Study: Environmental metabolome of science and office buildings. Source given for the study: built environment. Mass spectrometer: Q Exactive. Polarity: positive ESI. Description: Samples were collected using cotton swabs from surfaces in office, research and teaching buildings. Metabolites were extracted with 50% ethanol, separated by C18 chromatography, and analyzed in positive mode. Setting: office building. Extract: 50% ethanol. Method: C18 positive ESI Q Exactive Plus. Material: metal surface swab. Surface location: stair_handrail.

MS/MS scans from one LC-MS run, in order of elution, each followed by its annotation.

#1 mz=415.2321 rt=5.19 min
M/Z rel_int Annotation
55.055 273 C4H7+
67.054 178 C5H7+
69.070 255 C5H9+
79.054 119 C6H7+
81.070 280 C6H9+
83.085 585 C6H11+
87.044 209 C4H7O2+
93.070 157 C7H9+
95.085 193 C7H11+
97.065 133 C6H9O+
97.101 808 C7H13+
107.085 319 C8H11+
111.080 218 C7H11O+
115.039 147 C5H7O3+
121.101 133 C9H13+
125.096 1000 C8H13O+
135.117 192 C10H15+
143.106 213 C8H15O2+
153.127 148 C10H17O+
163.148 145 C12H19+
175.096 161 C8H15O4+
189.112 649 C9H17O4+
217.143 122 C11H21O4+ loss of C10H14O4
227.127 317 C12H19O4+ loss of C9H16O4
245.174 164 C13H25O4+ loss of C8H10O4
283.190 128 C16H27O4+ loss of C5H8O4
311.277 274
415.230 638 C21H35O8+ (precursor)
Assignment: Ion formula C21H35O8+; adduct and structure open.

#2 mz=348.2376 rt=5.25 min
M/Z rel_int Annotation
55.054 73 C4H7+
58.065 65
69.070 72 C5H9+
81.070 59 C6H9+
83.085 341 C6H11+
91.054 199 C7H7+
97.101 223 C7H13+
107.085 61 C8H11+
111.080 237 C7H11O+
113.060 51 C6H9O2+
119.085 83 C9H11+
121.101 59 C9H13+
125.096 389 C8H13O+
129.091 130 C7H13O2+
139.075 101 C8H11O2+
139.112 161 C9H15O+
143.107 109 C8H15O2+
157.086 180 C8H13O3+ loss of C9H21NO3
157.122 70 C9H17O2+ loss of C8H17NO4
171.101 115 C9H15O3+ loss of C8H19NO3
175.096 1000 C8H15O4+ loss of C9H19NO2
176.100 53
189.112 904 C9H17O4+ loss of C8H17NO2
190.115 50
203.128 59 C10H19O4+ loss of C7H15NO2
256.263 112
295.191 58 C17H27O4+ loss of 2 H2O + NH3
313.201 428 C17H29O5+ loss of H2O + NH3
Assignment: Ion C17H34NO6+, likely [M+NH4]+ of C17H30O6; structure open.

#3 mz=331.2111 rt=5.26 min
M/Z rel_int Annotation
55.054 106 C4H7+
67.054 54 C5H7+
69.070 123 C5H9+
81.070 64 C6H9+
83.085 544 C6H11+
93.070 53 C7H9+
95.085 45 C7H11+
97.101 308 C7H13+
107.085 71 C8H11+
111.080 336 C7H11O+
121.101 66 C9H13+
125.096 511 C8H13O+
129.091 128 C7H13O2+
139.075 153 C8H11O2+ loss of C9H20O4
139.112 186 C9H15O+ loss of C8H16O5
143.070 33
143.107 105 C8H15O2+ loss of C9H16O4
153.091 53 C9H13O2+ loss of C8H18O4
157.086 285 C8H13O3+ loss of C9H18O3
157.122 84 C9H17O2+ loss of C8H14O4
171.101 111 C9H15O3+ loss of C8H16O3
175.096 1000 C8H15O4+ loss of C9H16O2
176.100 57
189.112 875 C9H17O4+ loss of C8H14O2
190.116 33
203.128 42 C10H19O4+ loss of C7H12O2
295.190 66 C17H27O4+ loss of 2 H2O
313.201 115 C17H29O5+ loss of H2O
Assignment: Ion formula C17H31O6+; adduct and structure open.

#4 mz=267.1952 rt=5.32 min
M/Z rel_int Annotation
67.054 117 C5H7+
69.070 125 C5H9+ loss of C11H18O3
71.049 152 C4H7O+ loss of C12H20O2
79.054 83 C6H7+ loss of C10H20O3
81.070 239 C6H9+ loss of C10H18O3
83.085 82 C6H11+ loss of C10H16O3
93.070 175 C7H9+ loss of C9H18O3
95.049 298 C6H7O+ loss of C10H20O2
95.085 214 C7H11+ loss of C9H16O3
97.065 144 C6H9O+ loss of C10H18O2
105.070 77 C8H9+ loss of C8H18O3
107.085 152 C8H11+ loss of C8H16O3
109.065 118 C7H9O+ loss of C9H18O2
109.101 105 C8H13+ loss of C8H14O3
119.085 90 C9H11+ loss of C7H16O3
121.101 138 C9H13+ loss of C7H14O3
133.101 98 C10H13+ loss of C6H14O3
135.117 70 C10H15+ loss of C6H12O3
137.060 69
139.112 98
147.117 99 C11H15+ loss of C5H12O3
207.174 157
221.190 140 C15H25O+ loss of CH2O2
231.174 76 C16H23O+ loss of 2 H2O
239.200 65
249.185 842 C16H25O2+ loss of H2O
250.188 77
267.195 1000 C16H27O3+ (precursor)
Assignment: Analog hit: FA 18:2;O3 | [M+H-2H2O]+ | delta -26.0157 | -C2H2. 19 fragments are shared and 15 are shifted. That gives C16H27O3+. The scaffold is a hypothesis.

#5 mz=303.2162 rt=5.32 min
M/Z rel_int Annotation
55.055 140 C4H7+
57.070 94 C4H9+
69.070 245 C5H9+
71.086 117 C5H11+
81.070 61 C6H9+
83.085 382 C6H11+
85.101 23
87.044 560 C4H7O2+
95.085 66 C7H11+
97.101 682 C7H13+
98.104 32
101.060 105 C5H9O2+
111.044 102 C6H7O2+ loss of C10H24O3
111.117 184 C8H15+ loss of C8H16O5
113.060 277 C6H9O2+ loss of C10H22O3
115.039 1000 C5H7O3+ loss of C11H24O2
116.042 31
129.054 105 C6H9O3+ loss of C10H22O2
133.049 163 C5H9O4+ loss of C11H22O
147.065 53 C6H11O4+ loss of C10H20O
163.148 28
171.174 77 C11H23O+ loss of C5H8O4
189.185 85 C11H25O2+ loss of C5H6O3
241.235 96
249.185 34
267.195 132 C16H27O3+ loss of 2 H2O
268.199 32
285.207 88 C16H29O4+ loss of H2O
Assignment: Ion C16H31O5+, likely [M+H]+ of C16H30O5; structure open.

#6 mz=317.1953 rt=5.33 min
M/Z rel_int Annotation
55.054 119 C4H7+
57.070 108 C4H9+
67.054 106 C5H7+
69.070 210 C5H9+
71.086 78 C5H11+
81.070 287 C6H9+
83.085 364 C6H11+
85.065 89 C5H9O+
93.070 108 C7H9+
95.085 227 C7H11+
97.065 143 C6H9O+
97.101 286 C7H13+
101.023 360 C4H5O3+
101.060 77 C5H9O2+
107.085 243 C8H11+
109.101 134 C8H13+
111.080 173 C7H11O+
115.075 79 C6H11O2+
121.101 190 C9H13+ loss of C7H16O6
123.117 88 C9H15+ loss of C7H14O6
125.096 206 C8H13O+ loss of C8H16O5
129.091 113 C7H13O2+ loss of C9H16O4
135.117 135 C10H15+ loss of C6H14O6
139.112 91 C9H15O+ loss of C7H14O5
153.127 82 C10H17O+ loss of C6H12O5
163.148 1000 C12H19+ loss of C4H10O6
181.158 902 C12H21O+ loss of C4H8O5
199.169 435 C12H23O2+ loss of C4H6O4
Assignment: Ion C16H29O6+, likely [M+H]+ of C16H28O6; structure open. Likely class: Fatty Acyls.
Structure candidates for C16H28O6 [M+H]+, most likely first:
12-(3-carboxypropanoyloxy)dodecanoic acid, O=C(O)CCCCCCCCCCCOC(=O)CCC(=O)O 20%
not listed 80%

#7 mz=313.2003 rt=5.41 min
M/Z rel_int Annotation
55.054 191 C4H7+
57.070 64 C4H9+
67.054 82 C5H7+
69.070 154 C5H9+
81.070 148 C6H9+
83.049 199 C5H7O+
83.085 209 C6H11+
91.054 963 C7H7+
92.057 47
93.070 125 C7H9+
95.085 115 C7H11+
97.065 96 C6H9O+
97.101 59 C7H13+
101.060 778 C5H9O2+
107.085 108 C8H11+
109.101 90 C8H13+
111.044 1000 C6H7O2+
111.080 78 C7H11O+
121.101 99 C9H13+ loss of C8H16O5
123.117 45 C9H15+ loss of C8H14O5
129.054 613 C6H9O3+ loss of C11H20O2
147.065 305 C6H11O4+ loss of C11H18O
149.023 381 C8H5O3+ loss of C9H24O2
149.132 406 C11H17+ loss of C6H12O5
167.143 350 C11H19O+ loss of C6H10O4
185.153 119 C11H21O2+ loss of C6H8O3
205.195 47 C15H25+ loss of C2H4O5
295.190 85 C17H27O4+ loss of H2O
Assignment: Ion formula C17H29O5+; adduct and structure open.

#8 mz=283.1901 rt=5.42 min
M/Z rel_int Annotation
55.054 120 C4H7+
57.070 121 C4H9+
67.054 683 C5H7+
69.070 493 C5H9+
71.049 179 C4H7O+
81.070 487 C6H9+
83.085 247 C6H11+
85.065 294 C5H9O+ loss of C11H18O3
93.070 277 C7H9+ loss of C9H18O4
95.049 120 C6H7O+ loss of C10H20O3
95.085 562 C7H11+ loss of C9H16O4
97.065 283 C6H9O+ loss of C10H18O3
99.044 115 C5H7O2+ loss of C11H20O2
101.060 172 C5H9O2+ loss of C11H18O2
107.085 277 C8H11+ loss of C8H16O4
109.101 295 C8H13+ loss of C8H14O4
111.044 240 C6H7O2+ loss of C10H20O2
111.080 122 C7H11O+ loss of C9H16O3
113.060 854 C6H9O2+ loss of C10H18O2
121.101 154 C9H13+ loss of C7H14O4
129.054 178 C6H9O3+ loss of C10H18O
135.117 857 C10H15+ loss of C6H12O4
153.127 1000 C10H17O+ loss of C6H10O3
171.138 377 C10H19O2+ loss of C6H8O2
237.185 178 C15H25O2+ loss of CH2O2
247.169 128 C16H23O2+ loss of 2 H2O
265.180 238 C16H25O3+ loss of H2O
265.216 225
Assignment: Ion formula C16H27O4+; adduct and structure open.

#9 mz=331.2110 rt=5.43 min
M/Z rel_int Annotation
55.055 157 C4H7+
57.070 67 C4H9+
69.070 109 C5H9+
81.070 76 C6H9+
83.049 173 C5H7O+
83.085 133 C6H11+
93.070 77 C7H9+
95.085 81 C7H11+
97.065 67 C6H9O+
97.101 46 C7H13+
98.984 140
101.060 777 C5H9O2+
107.086 71 C8H11+
109.101 80 C8H13+
111.044 1000 C6H7O2+
111.080 79 C7H11O+
115.039 71 C5H7O3+
121.101 68 C9H13+
125.096 55 C8H13O+
129.054 752 C6H9O3+
143.070 44 C7H11O3+ loss of C10H20O3
147.065 387 C6H11O4+ loss of C11H20O2
149.132 433 C11H17+ loss of C6H14O6
167.143 441 C11H19O+ loss of C6H12O5
185.154 373 C11H21O2+ loss of C6H10O4
188.128 125
295.190 145 C17H27O4+ loss of 2 H2O
313.201 93 C17H29O5+ loss of H2O
Assignment: Ion C17H31O6+, likely [M+H]+ of C17H30O6; structure open.
Structure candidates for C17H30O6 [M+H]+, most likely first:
O=C(O)CCCCCCCCCCOC(=O)CCCCC(=O)O (in silico) 8%
CCCCCCCCC(CC(=O)O)OC(=O)CCCCC(=O)O (in silico) 3%
not listed 89%

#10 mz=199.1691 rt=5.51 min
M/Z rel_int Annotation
55.055 314 C4H7+ loss of C8H16O2
57.070 295 C4H9+ loss of C8H14O2
67.054 144 C5H7+ loss of C7H16O2
69.070 502 C5H9+ loss of C7H14O2
71.049 115 C4H7O+ loss of C8H16O
71.086 205 C5H11+ loss of C7H12O2
74.096 144
81.070 490 C6H9+ loss of C6H14O2
83.085 784 C6H11+ loss of C6H12O2
85.065 127 C5H9O+ loss of C7H14O
93.070 271 C7H9+ loss of C5H14O2
95.085 323 C7H11+ loss of C5H12O2
97.065 322 C6H9O+ loss of C6H14O
97.101 582 C7H13+ loss of C5H10O2
107.085 495 C8H11+ loss of C4H12O2
109.101 165 C8H13+ loss of C4H10O2
111.080 233 C7H11O+ loss of C5H12O
121.101 365 C9H13+ loss of C3H10O2
125.002 190
125.096 222 C8H13O+ loss of C4H10O
135.117 161 C10H15+ loss of C2H8O2
139.112 126 C9H15O+ loss of C3H8O
146.961 126
158.003 118
158.154 218
163.148 1000 C12H19+ loss of 2 H2O
176.013 116
181.159 391 C12H21O+ loss of H2O
Assignment: Ion formula C12H23O2+; adduct and structure open.
Structure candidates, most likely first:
5-Dodecanolide, CCCCCCCC1CCCC(=O)O1 as [M+H]+ 9%
3-hydroxylauric acid, CCCCCCCCCC(O)CC(=O)O as [M+H-H2O]+ 6%
12-Hydroxy lauric acid, O=C(O)CCCCCCCCCCCO as [M+H-H2O]+ 4%
not listed 81%

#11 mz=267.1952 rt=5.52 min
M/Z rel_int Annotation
57.034 76 C3H5O+
57.070 98 C4H9+
67.054 131 C5H7+
69.070 136 C5H9+ loss of C11H18O3
71.049 135 C4H7O+ loss of C12H20O2
71.085 209 C5H11+ loss of C11H16O3
81.070 216 C6H9+ loss of C10H18O3
83.085 150 C6H11+ loss of C10H16O3
93.070 137 C7H9+ loss of C9H18O3
95.049 71 C6H7O+ loss of C10H20O2
95.085 242 C7H11+ loss of C9H16O3
99.080 190 C6H11O+ loss of C10H16O2
107.085 113 C8H11+ loss of C8H16O3
109.101 154 C8H13+ loss of C8H14O3
119.085 98 C9H11+ loss of C7H16O3
121.101 120 C9H13+ loss of C7H14O3
123.117 78 C9H15+ loss of C7H12O3
133.101 127 C10H13+ loss of C6H14O3
135.117 112 C10H15+ loss of C6H12O3
137.096 107 C9H13O+ loss of C7H14O2
147.117 92 C11H15+ loss of C5H12O3
149.132 77 C11H17+ loss of C5H10O3
151.112 381 C10H15O+ loss of C6H12O2
203.179 114
221.190 89
239.200 190
249.185 450 C16H25O2+ loss of H2O
267.195 1000 C16H27O3+ (precursor)
Assignment: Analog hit: FA 18:3;O | [M+H]+ | delta -28.0313 | -C2H4. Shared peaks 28, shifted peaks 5. So [M+H]+ of C16H26O3. The formula is firmer than the structure.

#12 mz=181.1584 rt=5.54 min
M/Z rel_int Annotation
55.054 176 C4H7+ loss of C8H14O
67.054 136 C5H7+ loss of C7H14O
69.070 177 C5H9+ loss of C7H12O
71.049 80 C4H7O+ loss of C8H14
79.054 75 C6H7+ loss of C6H14O
81.070 406 C6H9+ loss of C6H12O
83.085 377 C6H11+ loss of C6H10O
85.065 92 C5H9O+ loss of C7H12
93.070 188 C7H9+ loss of C5H12O
95.085 266 C7H11+ loss of C5H10O
97.065 111 C6H9O+ loss of C6H12
97.101 222 C7H13+ loss of C5H8O
107.085 278 C8H11+ loss of C4H10O
109.101 93 C8H13+ loss of C4H8O
111.044 63
111.080 133 C7H11O+ loss of C5H10
116.972 58
121.101 409 C9H13+ loss of C3H8O
123.117 57 C9H15+ loss of C3H6O
125.096 65 C8H13O+ loss of C4H8
135.080 95
135.117 99 C10H15+ loss of C2H6O
139.111 56 C9H15O+ loss of C3H6
139.988 58
140.068 69
163.112 56
163.148 693 C12H19+ loss of H2O
181.158 1000 C12H21O+ (precursor)
Assignment: Ion formula C12H21O+; adduct and structure open.

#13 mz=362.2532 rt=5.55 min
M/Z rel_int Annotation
55.055 57 C4H7+
69.070 78 C5H9+
81.070 57 C6H9+
83.085 307 C6H11+
93.070 36
95.085 48 C7H11+
97.065 36
97.101 104 C7H13+
107.085 49 C8H11+
111.080 236 C7H11O+
125.096 176 C8H13O+
129.091 90 C7H13O2+
135.117 79 C10H15+
139.075 120 C8H11O2+
139.112 78 C9H15O+
153.091 35
153.127 126 C10H17O+
157.086 173 C8H13O3+
157.122 36
171.102 54 C9H15O3+ loss of C9H21NO3
171.138 54 C10H19O2+ loss of C8H17NO4
175.096 1000 C8H15O4+ loss of C10H21NO2
176.100 56
189.112 440 C9H17O4+ loss of C9H19NO2
203.128 55 C10H19O4+ loss of C8H17NO2
309.206 84 C18H29O4+ loss of 2 H2O + NH3
327.216 345 C18H31O5+ loss of H2O + NH3
328.220 48
Assignment: Ion C18H36NO6+, likely [M+NH4]+ of C18H32O6; structure open.

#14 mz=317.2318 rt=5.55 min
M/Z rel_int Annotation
55.055 170 C4H7+
57.070 32
67.054 28
69.070 110 C5H9+
71.086 35
81.070 71 C6H9+
83.049 80 C5H7O+
83.085 160 C6H11+
95.085 87 C7H11+
97.101 221 C7H13+
101.060 1000 C5H9O2+
107.085 26
109.101 33
111.044 340 C6H7O2+
111.117 47 C8H15+
121.101 32
129.054 360 C6H9O3+ loss of C11H24O2
135.117 28
137.132 25
147.065 186 C6H11O4+ loss of C11H22O
153.127 36
163.148 33
181.159 27
183.174 39
263.200 48 C17H27O2+ loss of 3 H2O
281.211 207 C17H29O3+ loss of 2 H2O
283.190 31
299.222 80 C17H31O4+ loss of H2O
Assignment: Ion C17H33O5+, likely [M+H]+ of C17H32O5; structure open.

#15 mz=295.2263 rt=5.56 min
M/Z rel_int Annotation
57.070 265 C4H9+
67.054 397 C5H7+
69.070 300 C5H9+
71.086 447 C5H11+
81.070 539 C6H9+
83.085 261 C6H11+
85.065 250 C5H9O+
93.070 407 C7H9+
95.085 705 C7H11+
97.101 285 C7H13+ loss of C11H18O3
99.080 500 C6H11O+ loss of C12H20O2
107.085 360 C8H11+ loss of C10H20O3
109.101 449 C8H13+ loss of C10H18O3
119.085 288 C9H11+ loss of C9H20O3
121.101 354 C9H13+ loss of C9H18O3
125.096 278 C8H13O+ loss of C10H18O2
133.101 278 C10H13+ loss of C8H18O3
135.117 282 C10H15+ loss of C8H16O3
137.096 563 C9H13O+ loss of C9H18O2
147.117 205 C11H15+ loss of C7H16O3
149.132 206 C11H17+ loss of C7H14O3
151.112 490 C10H15O+ loss of C8H16O2
161.132 222 C12H17+ loss of C6H14O3
163.111 256 C11H15O+ loss of C7H16O2
249.222 214 C17H29O+ loss of CH2O2
259.205 209 C18H27O+ loss of 2 H2O
277.216 1000 C18H29O2+ loss of H2O
295.226 692 C18H31O3+ (precursor)
Assignment: Ion formula C18H31O3+; adduct and structure open.

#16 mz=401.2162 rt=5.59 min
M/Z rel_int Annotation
55.055 487 C4H7+
67.054 106 C5H7+
69.070 167 C5H9+
81.070 78 C6H9+
83.085 1000 C6H11+
93.070 84 C7H9+
95.085 78 C7H11+
97.101 620 C7H13+
101.060 267 C5H9O2+
107.085 163 C8H11+
111.044 486 C6H7O2+
111.080 467 C7H11O+
125.096 714 C8H13O+
129.054 651 C6H9O3+
129.091 95 C7H13O2+
135.080 78 C9H11O+
139.075 88 C8H11O2+
147.065 326 C6H11O4+
153.091 77 C9H13O2+
157.086 199 C8H13O3+
175.096 558 C8H15O4+
183.101 255 C10H15O3+
189.112 566 C9H17O4+
201.112 819 C10H17O4+
213.112 229 C11H17O4+ loss of C9H16O4
227.127 284 C12H19O4+ loss of C8H14O4
383.206 104 C20H31O7+ loss of H2O
401.216 791 C20H33O8+ (precursor)
Assignment: Ion formula C20H33O8+; adduct and structure open.

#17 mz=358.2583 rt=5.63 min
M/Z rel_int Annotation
55.055 175 C4H7+
57.070 185 C4H9+
67.054 195 C5H7+
69.070 410 C5H9+
71.049 249 C4H7O+
71.086 168 C5H11+
81.070 413 C6H9+
83.085 376 C6H11+
87.044 306 C4H7O2+
93.070 165 C7H9+
95.085 502 C7H11+
97.065 190 C6H9O+
97.101 273 C7H13+
100.076 179 C5H10NO+
107.085 221 C8H11+
109.101 266 C8H13+
111.044 208 C6H7O2+
111.080 151 C7H11O+
115.039 367 C5H7O3+
121.101 252 C9H13+
123.080 172 C8H11O+
128.071 365 C6H10NO2+
135.117 246 C10H15+
149.132 173 C11H17+
191.179 244 C14H23+ loss of C5H13NO5
209.190 272 C14H25O+ loss of C5H11NO4
226.216 1000 C14H28NO+ loss of C5H8O4
340.249 254 C19H34NO4+ loss of H2O
Assignment: Ion C19H36NO5+, likely [M+H]+ of C19H35NO5; structure open.

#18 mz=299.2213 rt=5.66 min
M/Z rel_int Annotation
55.055 349 C4H7+
57.070 470 C4H9+
67.054 411 C5H7+
69.070 859 C5H9+
71.049 191 C4H7O+
71.086 226 C5H11+
81.070 811 C6H9+
83.085 700 C6H11+
87.044 724
93.070 219 C7H9+
95.085 916 C7H11+
97.065 195 C6H9O+
97.101 776 C7H13+
99.080 178 C6H11O+
101.060 530 C5H9O2+ loss of C12H22O2
107.085 267 C8H11+ loss of C9H20O4
109.101 640 C8H13+ loss of C9H18O4
111.044 254 C6H7O2+ loss of C11H24O2
111.117 304 C8H15+ loss of C9H16O4
115.039 1000 C5H7O3+ loss of C12H24O
121.101 299 C9H13+ loss of C8H18O4
123.117 367 C9H15+ loss of C8H16O4
129.055 338 C6H9O3+ loss of C11H22O
135.117 239 C10H15+ loss of C7H16O4
197.190 170
263.200 391 C17H27O2+ loss of 2 H2O
281.211 629 C17H29O3+ loss of H2O
299.221 620 C17H31O4+ (precursor)
Assignment: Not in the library, but it fragments like FA 16:1 offset by +43.9898 = +CO2. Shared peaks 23, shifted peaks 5. That gives C17H30O4 ([M+H]+). The link is tentative.

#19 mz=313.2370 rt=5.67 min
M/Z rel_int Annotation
55.055 61 C4H7+
57.034 59 C3H5O+
57.070 70 C4H9+
67.054 70 C5H7+
69.070 141 C5H9+
71.085 65 C5H11+
81.070 162 C6H9+
83.085 142 C6H11+
91.054 1000 C7H7+
93.070 65 C7H9+
95.085 177 C7H11+
97.065 60 C6H9O+
97.101 119 C7H13+
99.080 61 C6H11O+
107.085 81 C8H11+
109.101 102 C8H13+
111.080 51 C7H11O+
121.101 108 C9H13+ loss of C9H20O4
123.117 68 C9H15+ loss of C9H18O4
125.096 88 C8H13O+ loss of C10H20O3
135.117 115 C10H15+ loss of C8H18O4
139.112 52 C9H15O+ loss of C9H18O3
149.023 395
155.143 136 C10H19O+ loss of C8H14O3
177.164 54 C13H21+ loss of C5H12O4
277.216 119 C18H29O2+ loss of 2 H2O
295.226 128 C18H31O3+ loss of H2O
313.238 100 C18H33O4+ (precursor)
Assignment: Ion formula C18H33O4+; adduct and structure open.

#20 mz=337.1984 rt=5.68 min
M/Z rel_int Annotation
55.055 15 C4H7+
57.070 24 C4H9+
67.054 25 C5H7+
69.070 31 C5H9+
71.049 17 C4H7O+
71.086 19 C5H11+
81.070 48 C6H9+
83.085 25 C6H11+
85.065 18 C5H9O+
93.070 28 C7H9+
95.085 48 C7H11+
97.065 18 C6H9O+
97.101 17 C7H13+
107.085 25 C8H11+
109.065 15 C7H9O+
109.101 30 C8H13+
111.044 18 C6H7O2+
119.086 22 C9H11+
121.101 26 C9H13+
123.080 17 C8H11O+
123.117 17 C9H15+
127.036 16 C4H8NaO3+
133.101 18 C10H13+
135.116 19 C10H15+
151.111 30 C10H15O+ loss of C7H15NaO4
301.215 22
319.226 40
337.197 1000 C17H30NaO5+ (precursor)
Assignment: Ion formula C17H30NaO5+; adduct and structure open. This ion alone may not settle the call.

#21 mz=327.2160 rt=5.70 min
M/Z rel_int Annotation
55.054 190 C4H7+
57.070 28 C4H9+
59.049 29 C3H7O+
67.054 31 C5H7+
69.070 60 C5H9+
81.070 107 C6H9+
83.049 191 C5H7O+
83.085 115 C6H11+
93.070 42 C7H9+
95.085 72 C7H11+
97.065 41 C6H9O+
97.101 91 C7H13+
101.060 743 C5H9O2+
102.063 23
107.085 85 C8H11+
109.101 32 C8H13+
111.044 1000
111.080 36 C7H11O+
112.047 38
121.101 75 C9H13+
125.096 44
129.054 507 C6H9O3+ loss of C12H22O2
135.117 26 C10H15+ loss of C8H16O5
147.065 180 C6H11O4+ loss of C12H20O
163.148 307 C12H19+ loss of C6H12O5
181.158 240 C12H21O+ loss of C6H10O4
199.169 96
309.206 53 C18H29O4+ loss of H2O
Assignment: Level 3: related to the [M+H-H2O]+ ion of 3-hydroxylauroyl glutamic acid, CCCCCCCCCC(O)CC(=O)NC(CCC(=O)O)C(=O)O, with +CH -N (-0.9952 Da). (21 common, 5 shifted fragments) Ion formula C18H31O5+. Treat the relationship as a lead only.

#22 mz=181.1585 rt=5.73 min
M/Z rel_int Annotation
55.054 195 C4H7+ loss of C8H14O
67.054 128 C5H7+ loss of C7H14O
69.070 208 C5H9+ loss of C7H12O
71.049 119 C4H7O+ loss of C8H14
79.054 85 C6H7+ loss of C6H14O
81.070 425 C6H9+ loss of C6H12O
83.085 456 C6H11+ loss of C6H10O
85.065 99 C5H9O+ loss of C7H12
93.070 206 C7H9+ loss of C5H12O
95.049 88 C6H7O+ loss of C6H14
95.085 302 C7H11+ loss of C5H10O
97.065 136 C6H9O+ loss of C6H12
97.101 291 C7H13+ loss of C5H8O
107.085 333 C8H11+ loss of C4H10O
109.101 123 C8H13+ loss of C4H8O
111.080 132 C7H11O+ loss of C5H10
116.972 106
121.101 449 C9H13+ loss of C3H8O
123.080 91 C8H11O+ loss of C4H10
123.117 85 C9H15+ loss of C3H6O
125.096 82 C8H13O+ loss of C4H8
135.080 145
135.117 161 C10H15+ loss of C2H6O
139.988 105
163.075 98
163.112 86
163.148 811 C12H19+ loss of H2O
181.158 1000 C12H21O+ (precursor)
Assignment: Ion formula C12H21O+; adduct and structure open. Possibly formed in the source.
